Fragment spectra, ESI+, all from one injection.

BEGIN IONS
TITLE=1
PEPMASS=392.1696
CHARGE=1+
357.133 6 C20H21O6+ loss of H2O + NH3
329.138 9 C19H21O5+ loss of CH5NO2
311.127 12 C19H19O4+ loss of CH7NO3
279.101 3 C18H15O3+ loss of C2H11NO4
233.081 22 C13H13O4+ loss of C7H13NO3
189.091 20 C12H13O2+
175.075 11 C11H11O2+
174.067 7
163.075 3 C10H11O2+
157.065 8 C11H9O+
149.060 4 C9H9O2+
138.063 3
137.060 100 C8H9O2+ (*Cc1ccc(O)c(OC)c1)
129.070 5 C10H9+
END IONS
Neutral formula C20H22O7 ([M+NH4]+); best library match Nortrachelogenin, SMILES COc1cc(CC2COC(=O)C2(O)Cc2ccc(O)c(OC)c2)ccc1O. (Furanoid lignans). Retention time: 3.7 min.

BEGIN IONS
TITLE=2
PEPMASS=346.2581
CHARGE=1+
346.259 16 C18H36NO5+ precursor
329.175 17
328.248 34 C18H34NO4+ loss of H2O
319.188 11
310.237 11 C18H32NO3+ loss of 2 H2O
305.135 13
301.179 26
289.180 13
288.170 11
283.172 19
241.158 13
211.131 13
202.144 38 C10H20NO3+ loss of C8H16O2
184.133 69 C10H18NO2+ loss of C8H18O3
166.122 21 C10H16NO+ loss of C8H20O4
160.133 13 C8H18NO2+ loss of C10H18O3
142.123 11 C8H16NO+
130.123 100 C7H16NO+
107.086 15 C8H11+
95.085 21 C7H11+
81.070 10 C6H9+
60.045 96 C2H6NO+
END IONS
Ion C18H36NO5+, likely [M+H]+ of C18H35NO5; structure open. (p = 0.82). Retention time: 3.7 min.

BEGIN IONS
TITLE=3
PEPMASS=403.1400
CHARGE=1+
373.128 26 C20H21O7+ loss of CH2O
265.107 19 C14H17O5+ loss of C7H6O3
249.076 5 C13H13O5+ loss of C8H10O3
221.081 35 C12H13O4+ loss of C9H10O4
209.081 4 C11H13O4+ loss of C10H10O4
208.073 11 C11H12O4+•
193.086 6 C11H13O3+
191.070 10 C11H11O3+
181.050 100 C9H9O4+
179.070 4 C10H11O3+
177.055 5 C10H9O3+
167.071 30 C9H11O3+
161.060 5 C10H9O2+
153.054 5 C8H9O3+
151.075 6 C9H11O2+
151.039 39 C8H7O3+
137.060 10 C8H9O2+
123.081 5 C8H11O+
107.049 6 C7H7O+
97.101 5 C7H13+
95.086 6 C7H11+
81.070 5 C6H9+
END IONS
Ion formula C21H23O8+; adduct and structure open. (p = 1.00). Retention time: 3.8 min.

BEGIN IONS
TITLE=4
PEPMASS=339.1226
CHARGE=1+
339.124 89 C20H19O5+ precursor
321.167 15
311.127 65 C19H19O4+ loss of CO
308.103 27
307.096 100 C19H15O4+ loss of CH4O
293.081 10 C18H13O4+ loss of C2H6O
279.101 45 C18H15O3+ loss of C2H4O2
278.093 12 C18H14O3+•
275.164 27
264.078 53 C17H12O3+•
251.107 59 C17H15O2+ loss of C3H4O3
247.076 14 C17H11O2+ loss of C3H8O3
236.083 17 C16H12O2+•
229.086 46 C14H13O3+ loss of C6H6O2
219.081 15 C16H11O+ loss of C4H8O4
186.068 10
177.127 12
159.081 12 C11H11O+ loss of C9H8O4
153.091 34 C9H13O2+ loss of C11H6O3
137.060 12 C8H9O2+
135.080 12 C9H11O+
107.086 13 C8H11+
END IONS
Ion formula C20H19O5+; adduct and structure open. (p = 1.00). Retention time: 3.8 min.

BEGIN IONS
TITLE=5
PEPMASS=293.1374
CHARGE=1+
293.137 7 C16H21O5+ precursor
275.200 3
275.128 4
257.117 4
247.133 5 C15H19O3+ loss of CH2O2
229.122 5 C15H17O2+ loss of CH2O2 + H2O
187.111 4
154.094 4
153.091 100 C9H13O2+ loss of C7H8O3
135.080 28 C9H11O+ loss of C7H10O4
125.096 9 C8H13O+ loss of C8H8O4
109.101 9 C8H13+ loss of C8H8O5
107.085 31 C8H11+ loss of C8H10O5
81.070 5 C6H9+
67.054 3
END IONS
Tentative composition C16H21O5+. (p = 0.80). Retention time: 3.6 min.

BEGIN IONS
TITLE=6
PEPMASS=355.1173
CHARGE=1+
355.118 42 C20H19O6+ precursor
331.142 5
324.097 18
323.091 100 C19H15O5+ loss of CH4O
313.132 16
308.067 7
305.081 12 C19H13O4+ loss of CH6O2
295.125 13
295.093 16
294.088 8
293.081 6 C18H13O4+ loss of C2H6O2
277.085 17 C18H13O3+ loss of C2H6O3
267.102 4 C17H15O3+ loss of C3H4O3
263.070 4 C17H11O3+ loss of C3H8O3
262.062 4
235.075 9 C16H11O2+ loss of C4H8O4
207.081 7 C15H11O+ loss of C5H8O5
167.070 5 C9H11O3+ loss of C11H8O3
151.075 5 C9H11O2+
131.049 4 C9H7O+
93.070 4 C7H9+
91.054 4 C7H7+
END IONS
Ion formula C20H19O6+; adduct and structure open. (p = 0.98). Retention time: 3.8 min.

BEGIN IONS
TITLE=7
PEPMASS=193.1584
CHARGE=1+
193.159 100 C13H21O+ precursor
175.148 13 C13H19+ loss of H2O
175.112 15
165.091 12
161.060 24
147.117 25 C11H15+ loss of C2H6O
147.081 9
135.044 25
133.101 32 C10H13+ loss of C3H8O
133.065 22
123.080 13 C8H11O+ loss of C5H10
119.086 21 C9H11+ loss of C4H10O
105.070 29 C8H9+ loss of C5H12O
95.086 9 C7H11+ loss of C6H10O
95.049 16 C6H7O+ loss of C7H14
93.070 10 C7H9+ loss of C6H12O
91.054 16 C7H7+ loss of C6H14O
81.070 14 C6H9+ loss of C7H12O
81.034 28 C5H5O+ loss of C8H16
79.054 47 C6H7+ loss of C7H14O
69.034 47 C4H5O+ loss of C9H16
67.055 12 C5H7+ loss of C8H14O
END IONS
Ion formula C13H21O+; adduct and structure open. May be an in-source fragment. (p = 1.00). Retention time: 3.7 min.

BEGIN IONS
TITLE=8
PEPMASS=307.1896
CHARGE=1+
307.190 54 C18H27O4+ precursor
289.179 32 C18H25O3+ loss of H2O
271.169 5 C18H23O2+ loss of 2 H2O
261.185 26 C17H25O2+ loss of CH2O2
247.169 16 C16H23O2+ loss of C2H4O2
243.174 6 C17H23O+ loss of CH2O2 + H2O
229.158 4
219.174 6 C15H23O+ loss of C3H4O3
191.143 11 C13H19O+ loss of C5H8O3
177.127 6 C12H17O+ loss of C6H10O3
175.112 11 C12H15O+ loss of C6H12O3
168.110 6
167.107 100 C10H15O2+ loss of C8H12O2
163.112 4
159.117 4 C12H15+ loss of C6H12O4
149.096 15 C10H13O+ loss of C8H14O3
147.117 4 C11H15+ loss of C7H12O4
141.091 8 C8H13O2+ loss of C10H14O2
121.101 12 C9H13+ loss of C9H14O4
113.096 6 C7H13O+ loss of C11H14O3
107.085 68 C8H11+
93.070 4 C7H9+
END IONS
Tentative composition C18H27O4+. (p = 0.80). Retention time: 3.7 min.

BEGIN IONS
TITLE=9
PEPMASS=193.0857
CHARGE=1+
193.086 100 C11H13O3+ precursor
175.112 17
175.075 8 C11H11O2+ loss of H2O
161.060 28 C10H9O2+ loss of CH4O
157.101 8
149.096 8 C10H13O+ loss of CO2
147.117 34
147.080 7 C10H11O+ loss of CH2O2
135.044 10 C8H7O2+ loss of C3H6O
133.101 23
133.065 28 C9H9O+ loss of C2H4O2
131.085 7 C10H11+ loss of CH2O3
119.085 14 C9H11+ loss of C2H2O3
105.070 30 C8H9+ loss of C3H4O3
95.049 17 C6H7O+ loss of C5H6O2
93.070 8 C7H9+ loss of C4H4O3
91.054 14 C7H7+ loss of C4H6O3
83.086 6
81.070 9 C6H9+ loss of C5H4O3
81.034 38 C5H5O+ loss of C6H8O2
79.054 9 C6H7+ loss of C5H6O3
67.054 8 C5H7+ loss of C6H6O3
END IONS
Ion formula C11H13O3+; adduct and structure open. (p = 1.00). Retention time: 3.7 min.

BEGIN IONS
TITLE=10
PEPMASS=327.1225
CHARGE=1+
327.123 100 C19H19O5+ precursor
309.110 17
295.096 17 C18H15O4+ loss of CH4O
291.195 38
285.112 14 C17H17O4+ loss of C2H2O
277.086 40 C18H13O3+ loss of CH6O2
273.185 18
267.101 16 C17H15O3+ loss of C2H4O2
249.091 17 C17H13O2+ loss of C2H6O3
203.071 22 C12H11O3+ loss of C7H8O2
175.076 15 C11H11O2+ loss of C8H8O3
163.075 18 C10H11O2+ loss of C9H8O3
151.076 14 C9H11O2+ loss of C10H8O3
151.039 25 C8H7O3+ loss of C11H12O2
137.060 47 C8H9O2+ loss of C11H10O3
125.096 15 C8H13O+
123.080 18 C8H11O+
121.101 14 C9H13+
99.080 26 C6H11O+
97.064 14 C6H9O+
81.070 28 C6H9+
57.034 15 C3H5O+
END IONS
Ion formula C19H19O5+; adduct and structure open. (p = 0.99). Retention time: 3.6 min.

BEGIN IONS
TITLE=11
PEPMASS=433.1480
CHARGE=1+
404.142 3
403.139 26 C21H23O8+ loss of CH2O
249.076 12 C13H13O5+ loss of C9H12O4
233.081 5 C13H13O4+
221.081 36 C12H13O4+
207.065 4
193.086 9 C11H13O3+
183.065 4 C9H11O4+
182.053 4
181.049 100 C9H9O4+
167.070 20 C9H11O3+
161.060 6 C10H9O2+
107.049 8 C7H7O+
END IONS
Ion C22H25O9+, likely [M+H]+ of C22H24O9; structure open. (p = 0.86). Retention time: 3.8 min.
Chance of each structure for C22H24O9 [M+H]+: C=C(C(=O)c1cc(OC)c(O)c(OC)c1)C(CO)C(=O)c1cc(OC)c(O)c(OC)c1, p=0.18; COc1cc(C2OC(=O)C3C(c4cc(OC)c(O)c(OC)c4)OCC23)cc(OC)c1O (in silico), p=0.09; none of these, p=0.73

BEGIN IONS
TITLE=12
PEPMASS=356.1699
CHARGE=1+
339.144 20 C17H23O7+ loss of NH3
321.134 4
294.141 6
293.138 65 C16H21O5+ loss of CH5NO2
275.127 5 C16H19O4+ loss of CH7NO3
257.117 4
247.133 5 C15H19O3+ loss of C2H7NO4
154.094 5
153.091 100 C9H13O2+
135.080 11 C9H11O+
107.086 9 C8H11+
END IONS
Ion C17H26NO7+, likely [M+NH4]+ of C17H22O7; structure open. (p = 0.98). Retention time: 3.6 min.

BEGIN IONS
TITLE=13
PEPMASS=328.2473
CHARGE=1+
328.248 72 C18H34NO4+ precursor
311.241 10
310.237 100 C18H32NO3+ loss of H2O
292.226 40 C18H30NO2+ loss of 2 H2O
284.222 15 C16H30NO3+ loss of C2H4O
283.169 8
274.217 10 C18H28NO+ loss of 3 H2O
266.211 42 C16H28NO2+ loss of C2H6O2
210.149 8 C12H20NO2+ loss of C6H14O2
172.133 5 C9H18NO2+ loss of C9H16O2
154.122 9 C9H16NO+ loss of C9H18O3
142.122 14 C8H16NO+ loss of C10H18O3
139.111 7 C9H15O+ loss of C9H19NO3
137.060 17 C8H9O2+ loss of C10H25NO2
125.096 5 C8H13O+
109.101 7 C8H13+
107.085 6 C8H11+
95.085 10 C7H11+
93.070 6 C7H9+
81.070 8 C6H9+
69.070 5 C5H9+
67.054 7 C5H7+
END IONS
Ion formula C18H34NO4+; adduct and structure open. (p = 1.00). Retention time: 3.7 min.

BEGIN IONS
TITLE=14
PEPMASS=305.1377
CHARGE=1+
305.138 100 C17H21O5+ precursor
287.164 4
259.169 5
259.133 8 C16H19O3+ loss of CH2O2
217.123 5 C14H17O2+ loss of C3H4O3
203.070 12 C12H11O3+ loss of C5H10O2
189.055 12 C11H9O3+ loss of C6H12O2
178.058 4
177.055 78 C10H9O3+ loss of C7H12O2
163.075 3
137.023 5 C7H5O3+ loss of C10H16O2
107.085 3 C8H11+ loss of C9H10O5
END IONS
Ion formula C17H21O5+; adduct and structure open. Class: Prenol lipids. (p = 1.00). Retention time: 3.8 min.

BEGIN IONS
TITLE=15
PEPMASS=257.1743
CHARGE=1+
239.163 23
221.154 65 C14H21O2+ loss of 2 H2O
211.148 12
197.154 9 C12H21O2+ loss of C2H4O2
193.159 100 C13H21O+ loss of CH2O2 + H2O
175.148 12 C13H19+ loss of CH6O4
161.133 15 C12H17+ loss of C2H8O4
133.101 8 C10H13+ loss of C4H12O4
127.112 12 C8H15O+ loss of C6H10O3
125.060 21 C7H9O2+ loss of C7H16O2
123.080 11 C8H11O+ loss of C6H14O3
119.086 16 C9H11+ loss of C5H14O4
113.060 23 C6H9O2+ loss of C8H16O2
109.101 12 C8H13+ loss of C6H12O4
105.070 9 C8H9+ loss of C6H16O4
99.081 18 C6H11O+ loss of C8H14O3
97.065 34 C6H9O+ loss of C8H16O3
95.085 18 C7H11+ loss of C7H14O4
81.070 13 C6H9+ loss of C8H16O4
79.054 16 C6H7+ loss of C8H18O4
71.086 15 C5H11+ loss of C9H14O4
67.055 8 C5H7+ loss of C9H18O4
END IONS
Ion formula C14H25O4+; adduct and structure open. (p = 1.00). Retention time: 3.7 min.

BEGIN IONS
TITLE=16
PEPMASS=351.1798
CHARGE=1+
351.178 100 C19H27O6+ precursor
333.205 36
333.169 48 C19H25O5+ loss of H2O
315.159 83 C19H23O4+ loss of 2 H2O
305.174 27
291.159 74 C17H23O4+ loss of C2H4O2
287.164 92 C18H23O3+ loss of CH2O2 + H2O
269.153 98 C18H21O2+ loss of CH6O4
259.169 34 C17H23O2+ loss of C2H4O4
245.153 27 C16H21O2+ loss of C3H6O4
241.159 19 C17H21O+ loss of C2H6O5
235.094 20
227.144 43
209.132 22 C16H17+ loss of C3H10O6
163.076 23 C10H11O2+ loss of C9H16O4
161.059 19 C10H9O2+ loss of C9H18O4
159.117 32 C12H15+ loss of C7H12O6
149.060 20 C9H9O2+
137.060 35 C8H9O2+
121.101 21 C9H13+
107.085 32 C8H11+
81.070 21 C6H9+
END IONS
Ion C19H27O6+, likely [M+H]+ of C19H26O6; structure open. (p = 0.74). Retention time: 3.6 min.

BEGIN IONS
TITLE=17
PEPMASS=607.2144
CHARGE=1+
607.215 100 C31H36NaO11+ precursor
411.138 12
410.133 75 C21H23NaO7+•
395.111 16 C20H20NaO7+
392.123 19 C21H21NaO6+•
381.131 8 C20H22NaO6+
380.122 13 C20H21NaO6+•
379.114 2
377.100 7 C20H18NaO6+
365.100 4 C19H18NaO6+
363.121 5 C20H20NaO5+
361.105 8 C20H18NaO5+
232.071 10 C11H13NaO4+•
189.053 3
177.052 4 C8H10NaO3+
175.037 4 C8H8NaO3+
END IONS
Ion C31H36NaO11+, likely [M+Na]+ of C31H36O11; structure open. Class: 2-arylbenzofuran flavonoids. (p = 0.96). Retention time: 3.8 min.
Chance of each structure for C31H36O11 [M+Na]+: buddlenol B, COc1cc(C(O)C(CO)Oc2c(OC)cc(C3Oc4c(OC)cc(C=CCO)cc4C3CO)cc2OC)ccc1O, p=0.47; none of these, p=0.53

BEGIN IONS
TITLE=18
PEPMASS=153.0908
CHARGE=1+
153.091 20 C9H13O2+ precursor
135.080 45 C9H11O+ loss of H2O
125.096 18 C8H13O+ loss of CO
125.060 5 C7H9O2+ loss of C2H4
111.080 5 C7H11O+ loss of C2H2O
111.044 8 C6H7O2+ loss of C3H6
109.101 15 C8H13+ loss of CO2
109.065 4
108.089 5
107.085 100 C8H11+ loss of CH2O2
105.070 5 C8H9+ loss of CH4O2
97.065 3
93.070 9 C7H9+ loss of C2H4O2
91.054 7 C7H7+ loss of C2H6O2
83.049 3
81.070 9 C6H9+ loss of C3H4O2
79.054 16 C6H7+ loss of C3H6O2
67.055 14 C5H7+ loss of C4H6O2
65.039 3
END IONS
Ion formula C9H13O2+; adduct and structure open. (p = 1.00) Possibly an in-source product of scan 12. Retention time: 3.6 min.

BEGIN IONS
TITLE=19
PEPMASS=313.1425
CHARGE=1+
313.143 23 C19H21O4+ precursor
281.117 4
267.174 11
253.122 8
249.163 5
249.090 6
225.127 3
221.096 6
189.091 58 C12H13O2+ loss of C7H8O2
175.075 4 C11H11O2+ loss of C8H10O2
174.068 6
157.065 9 C11H9O+ loss of C8H12O3
152.078 4
151.075 100 C9H11O2+ loss of C10H10O2
145.064 3 C10H9O+ loss of C9H12O3
137.060 40 C8H9O2+ loss of C11H12O2
129.070 7 C10H9+ loss of C9H12O4
125.096 3
119.049 13 C8H7O+ loss of C11H14O3
95.085 4
95.049 4
91.054 8 C7H7+
END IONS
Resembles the [M+H-H2O]+ spectrum of 1-(4-hydroxy-3-methoxyphenyl)-6-methoxy-2,3-dimethyl-3,4-dihydro-1H-naphthalene-2,7-diol (COc1cc(C2c3cc(O)c(OC)cc3CC(C)C2(C)O)ccc1O, m/z 327.1591); the precursor differs by -CH2. Ion formula C19H21O4+. Treat the relationship as a lead only. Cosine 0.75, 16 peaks. Retention time: 3.6 min.

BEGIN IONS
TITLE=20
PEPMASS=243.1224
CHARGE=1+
225.130 34
215.143 23
201.127 25
197.132 81
187.112 30
187.075 36
161.096 32 C11H13O+ loss of CH6O4
151.112 29 C10H15O+ loss of C2H4O4
151.076 23 C9H11O2+ loss of C3H8O3
145.101 22 C11H13+ loss of CH6O5
143.086 22 C11H11+ loss of CH8O5
133.101 52 C10H13+ loss of C2H6O5
123.117 29 C9H15+ loss of C3H4O5
123.080 28 C8H11O+ loss of C4H8O4
119.086 23 C9H11+ loss of C3H8O5
107.086 22 C8H11+ loss of C4H8O5
105.070 32 C8H9+ loss of C4H10O5
95.086 31 C7H11+ loss of C5H8O5
91.054 42 C7H7+ loss of C5H12O5
85.065 40 C5H9O+ loss of C7H10O4
81.070 100 C6H9+ loss of C6H10O5
67.055 45 C5H7+ loss of C7H12O5
END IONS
Ion formula C12H19O5+; adduct and structure open. (p = 0.95). Retention time: 3.7 min.

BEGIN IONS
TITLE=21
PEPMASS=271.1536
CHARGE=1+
271.150 29
215.127 10 C11H19O4+ loss of C3H4O
211.075 15
197.117 7 C11H17O3+ loss of C3H6O2
183.080 15 C13H11O+ loss of CH12O4
179.107 58 C11H15O2+ loss of C3H8O3
165.070 13
161.096 64 C11H13O+ loss of C3H10O4
151.112 35 C10H15O+ loss of C4H8O4
143.085 19 C11H11+ loss of C3H12O5
133.101 100 C10H13+ loss of C4H10O5
119.085 13 C9H11+ loss of C5H12O5
117.070 8 C9H9+ loss of C5H14O5
109.101 14 C8H13+ loss of C6H10O5
107.085 9 C8H11+ loss of C6H12O5
105.070 17 C8H9+ loss of C6H14O5
95.049 11 C6H7O+ loss of C8H16O4
91.054 35 C7H7+ loss of C7H16O5
85.065 7 C5H9O+ loss of C9H14O4
81.070 8 C6H9+ loss of C8H14O5
67.055 14 C5H7+
57.034 12 C3H5O+
END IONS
Ion formula C14H23O5+; adduct and structure open. (p = 0.99). Retention time: 3.7 min.

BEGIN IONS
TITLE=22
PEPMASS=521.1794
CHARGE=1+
384.152 12
383.149 100 C22H23O6+ loss of C7H6O3
368.125 20 C21H20O6+•
353.102 10 C20H17O6+ loss of C9H12O3
351.123 13 C21H19O5+ loss of C8H10O4
337.107 7 C20H17O5+ loss of C9H12O4
336.099 5
323.128 11 C20H19O4+ loss of C9H10O5
319.095 8
308.104 7
291.101 15 C19H15O3+
290.095 5
276.078 5
263.106 9 C18H15O2+
262.099 4
248.083 5
231.101 14 C14H15O3+
229.086 17 C14H13O3+
201.091 6 C13H13O2+
167.070 20 C9H11O3+
121.028 76 C7H5O2+
107.049 14 C7H7O+
END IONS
Ion formula C29H29O9+; adduct and structure open. (p = 0.93). Retention time: 3.8 min.

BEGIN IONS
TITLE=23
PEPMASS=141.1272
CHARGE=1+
141.127 100 C9H17O+ precursor
118.967 8
99.080 49 C6H11O+ loss of C3H6
97.065 4
95.086 10 C7H11+ loss of C2H6O
85.065 3
81.070 30 C6H9+ loss of C3H8O
74.097 7
71.086 95 C5H11+ loss of C4H6O
71.049 62 C4H7O+ loss of C5H10
67.055 12 C5H7+ loss of C4H10O
57.070 4
55.055 5 C4H7+ loss of C5H10O
END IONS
Ion C9H17O+, likely [M+H]+ of C9H16O; structure open. (p = 0.75). Retention time: 3.8 min.
Chance of each structure for C9H16O [M+H]+: 1-Nonen-4-one, C=CCC(=O)CCCCC, p=0.12; none of these, p=0.88

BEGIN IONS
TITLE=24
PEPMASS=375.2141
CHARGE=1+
375.215 100 C20H32NaO5+ precursor
358.207 7
357.204 62 C20H30NaO4+ loss of H2O
339.194 6
151.039 2
END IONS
Ion C20H32NaO5+, likely [M+Na]+ of C20H32O5; structure open. (p = 0.99). Retention time: 3.8 min.
Chance of each structure for C20H32O5 [M+Na]+: Prostaglandin E2, CCCCCC(O)C=CC1C(O)CC(=O)C1CC=CCCCC(=O)O, p=0.14; PGI2, CCCCCC(O)C=CC1C(O)CC2OC(=CCCCC(=O)O)CC21, p=0.11; CC1=CC(=O)CC(C)(O)C2C(O)CC(C)(O)C2C(=O)C(C(C)C)CC1, p=0.05; none of these, p=0.70

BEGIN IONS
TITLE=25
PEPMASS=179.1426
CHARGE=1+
179.143 100 C12H19O+ precursor
161.132 72 C12H17+ loss of H2O
161.096 17
161.060 9
147.044 25
135.117 23 C10H15+ loss of C2H4O
133.101 40 C10H13+ loss of C2H6O
133.065 7
123.081 7 C8H11O+ loss of C4H8
121.101 13 C9H13+ loss of C3H6O
119.085 51 C9H11+ loss of C3H8O
119.049 14
107.085 11 C8H11+ loss of C4H8O
105.070 29 C8H9+ loss of C4H10O
97.065 7 C6H9O+ loss of C6H10
95.085 31 C7H11+ loss of C5H8O
93.070 19 C7H9+ loss of C5H10O
91.054 27 C7H7+ loss of C5H12O
81.070 19 C6H9+ loss of C6H10O
79.054 9 C6H7+ loss of C6H12O
67.055 11 C5H7+ loss of C7H12O
55.018 8 C3H3O+ loss of C9H16
END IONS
Ion formula C12H19O+; adduct and structure open. (p = 1.00). Retention time: 3.7 min.

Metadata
MS platform: Q Exactive
Preparation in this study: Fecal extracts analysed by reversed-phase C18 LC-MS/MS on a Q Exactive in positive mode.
Run type: medium control
Dataset: ONR Primary - Rat - fecal
Accession: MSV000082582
